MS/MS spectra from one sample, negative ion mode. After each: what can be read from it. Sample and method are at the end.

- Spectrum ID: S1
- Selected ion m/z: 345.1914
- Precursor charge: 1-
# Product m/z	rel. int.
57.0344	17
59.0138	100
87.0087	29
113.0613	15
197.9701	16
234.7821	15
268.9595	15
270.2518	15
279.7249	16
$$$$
Ion formula C17H29O7-; adduct and structure open. RT = 819 s Energy setting: 30.
Peak assignments: 113.0613 C6H9O2-; 87.0087 C3H3O3-; 59.0138 C2H3O2-; 57.0344 C3H5O-

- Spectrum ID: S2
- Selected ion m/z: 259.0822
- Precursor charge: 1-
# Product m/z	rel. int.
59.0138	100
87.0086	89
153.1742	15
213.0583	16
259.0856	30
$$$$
Ion formula C11H15O7-; adduct and structure open. RT = 819 s Energy setting: 30.
Peak assignments: 87.0086 C3H3O3- (loss of C8H12O4); 59.0138 C2H3O2-
Chance of each structure for C11H16O7 [M-H]-: CC(=O)C1(O)OC(C)C(O)(C(C)=O)C1(O)C(C)=O 0.05; CC(=O)C(=O)OCC(COC(=O)C(=O)O)C(C)C 0.05; CC(=O)OC1C(C)OC(O)(C(C)=O)C1OC(C)=O 0.04; something else 0.86

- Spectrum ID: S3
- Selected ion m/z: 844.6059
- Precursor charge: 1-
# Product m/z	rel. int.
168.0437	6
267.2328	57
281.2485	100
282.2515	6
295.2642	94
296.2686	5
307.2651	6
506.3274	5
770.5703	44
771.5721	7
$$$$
phosphatidylcholine; PC 36:2; C44H84NO8P; [M+CH3COO]-. RT = 819 s Energy setting: 30.
Peak assignments: 770.5703 C43H81NO8P- (loss of C3H6O2); 307.2651 C20H35O2-; 295.2642 C19H35O2-; 281.2485 C18H33O2-; 267.2328 C17H31O2-; 168.0437 C4H11NO4P-

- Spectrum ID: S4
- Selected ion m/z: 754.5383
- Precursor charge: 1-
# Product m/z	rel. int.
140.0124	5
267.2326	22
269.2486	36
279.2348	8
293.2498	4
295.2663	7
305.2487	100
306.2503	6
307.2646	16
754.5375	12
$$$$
Fragments are those of a phosphatidylethanolamine. Mass fits PE 37:3, C42H78NO8P, as [M-H]-. Only the total of carbons and double bonds is known. RT = 820 s Energy setting: 30.
Peak assignments: 754.5375 precursor; 307.2646 C20H35O2-; 305.2487 C20H33O2-; 269.2486 C17H33O2-; 267.2326 C17H31O2-; 140.0124 C2H7NO4P-

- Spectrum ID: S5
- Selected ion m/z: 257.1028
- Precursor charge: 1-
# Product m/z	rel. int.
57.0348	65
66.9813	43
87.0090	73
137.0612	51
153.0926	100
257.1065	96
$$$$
Ion formula C12H17O6-; adduct and structure open. RT = 820 s Energy setting: 30.
Peak assignments: 153.0926 C9H13O2- (loss of C3H4O4); 137.0612 C8H9O2- (loss of C4H8O4); 87.0090 C3H3O3- (loss of C9H14O3); 57.0348 C3H5O-

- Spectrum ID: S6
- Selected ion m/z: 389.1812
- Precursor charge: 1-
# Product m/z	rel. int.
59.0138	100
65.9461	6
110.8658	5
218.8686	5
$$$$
Ion formula C18H29O9-; adduct and structure open. RT = 820 s Energy setting: 30.
Peak assignments: 59.0138 C2H3O2-

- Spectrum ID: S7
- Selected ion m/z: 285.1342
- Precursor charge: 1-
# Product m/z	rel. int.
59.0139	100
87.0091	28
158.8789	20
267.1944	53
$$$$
Ion formula C14H21O6-; adduct and structure open. RT = 820 s Energy setting: 30.
Peak assignments: 87.0091 C3H3O3- (loss of C11H18O3); 59.0139 C2H3O2-

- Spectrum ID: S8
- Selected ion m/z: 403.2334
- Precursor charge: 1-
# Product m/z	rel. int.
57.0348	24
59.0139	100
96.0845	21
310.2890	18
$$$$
Ion formula C20H35O8-; adduct and structure open. RT = 820 s Energy setting: 30.
Peak assignments: 59.0139 C2H3O2-; 57.0348 C3H5O-

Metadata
Sample origin: Caenorhabditis elegans
Acquired on: Thermo Orbitrap ID-X Tribrid
Study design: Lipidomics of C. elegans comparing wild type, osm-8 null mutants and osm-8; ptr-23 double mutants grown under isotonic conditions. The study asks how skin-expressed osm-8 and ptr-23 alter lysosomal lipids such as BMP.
Time: day 1 adult
Material: whole worms (day 1 adults)
Method: negative mode lipidomics, C18
Medium: NGM plates with OP50, 51 mM NaCl
Genotype: osm-8(dr170) mutant
Data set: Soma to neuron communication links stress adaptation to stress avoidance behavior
